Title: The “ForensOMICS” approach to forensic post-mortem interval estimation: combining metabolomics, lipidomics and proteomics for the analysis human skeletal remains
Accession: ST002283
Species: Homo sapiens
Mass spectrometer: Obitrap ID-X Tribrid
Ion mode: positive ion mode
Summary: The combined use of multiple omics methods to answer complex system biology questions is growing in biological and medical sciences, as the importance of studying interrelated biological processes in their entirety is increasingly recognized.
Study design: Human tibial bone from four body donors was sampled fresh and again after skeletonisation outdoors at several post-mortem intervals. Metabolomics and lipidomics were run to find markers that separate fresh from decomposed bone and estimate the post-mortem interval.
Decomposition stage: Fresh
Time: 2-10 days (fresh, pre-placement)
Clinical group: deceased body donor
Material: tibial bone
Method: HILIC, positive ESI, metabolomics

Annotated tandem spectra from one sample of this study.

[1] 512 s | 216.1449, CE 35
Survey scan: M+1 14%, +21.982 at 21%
VERY STRONG, 50-100% at m/z 112.0751 [C6H10NO+],128.0814 [C5H10N3O+ (C3H8N2O lost)],157.0966 [C7H13N2O2+ (CH5N3 lost)],216.1447 [precursor].
STRONG, 15-50% at m/z 72.0802 [C4H10N+].
Identity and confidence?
Ion C8H18N5O2+, likely [M+H]+ of C8H17N5O2; structure open. Class: Carboxylic acids and derivatives.
Possible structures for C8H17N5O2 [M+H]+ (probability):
CC(NC(=O)CCCN=C(N)N)C(N)=O (in silico) (0.15)
2-acetamido-5-(diaminomethylideneamino)pentanamide, CC(=O)NC(CCCN=C(N)N)C(N)=O (0.05)
CC(N)C(=O)NC(C=O)CCN=C(N)N (in silico) (0.05)
something else (0.75)

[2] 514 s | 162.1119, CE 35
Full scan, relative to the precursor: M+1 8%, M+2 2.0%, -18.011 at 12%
VERY STRONG, 50-100% at m/z 60.0804 [C3H10N+],103.0385 [C4H7O3+ (C3H9N lost)],162.1118 [precursor].
STRONG, 15-50% at m/z 85.0279 [C4H5O2+ (C3H11NO lost)],102.0908 [C5H12NO+ (C2H4O2 lost)].
MEDIUM, 4-15% at m/z 57.0332 [C3H5O+],58.0648 [C3H8N+].
Annotation?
Ion formula C7H16NO3+; adduct and structure open.

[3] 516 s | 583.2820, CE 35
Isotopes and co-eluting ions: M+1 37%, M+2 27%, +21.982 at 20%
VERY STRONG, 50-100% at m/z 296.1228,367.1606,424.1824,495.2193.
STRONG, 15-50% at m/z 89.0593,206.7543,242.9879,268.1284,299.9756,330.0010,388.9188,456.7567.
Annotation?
No confident match or formula.

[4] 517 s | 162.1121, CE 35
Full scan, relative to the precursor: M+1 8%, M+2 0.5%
VERY STRONG, 50-100% at m/z 60.0805 [C3H10N+],105.0427.
STRONG, 15-50% at m/z 85.0280 [C4H5O2+ (C3H11NO lost)],87.0321,104.0418.
Best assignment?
Ion formula C7H16NO3+; adduct and structure open.

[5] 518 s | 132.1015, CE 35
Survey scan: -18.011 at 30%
VERY STRONG, 50-100% at m/z 86.0960 [C5H12N+ (CH2O2 lost)].
MEDIUM, 4-15% at m/z 69.0695 [C5H9+ (CH5NO2 lost)],81.9555,101.0063,115.0825.
What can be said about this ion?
Ion C6H14NO2+, likely [M+H]+ of C6H13NO2; structure open. Class: Carboxylic acids and derivatives.
Possible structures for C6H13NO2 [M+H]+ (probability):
Leucine, CC(C)CC(N)C(=O)O (0.18)
Isoleucine, CCC(C)C(N)C(=O)O (0.12)
Norleucine, CCCCC(N)C(=O)O (0.08)
something else (0.62)
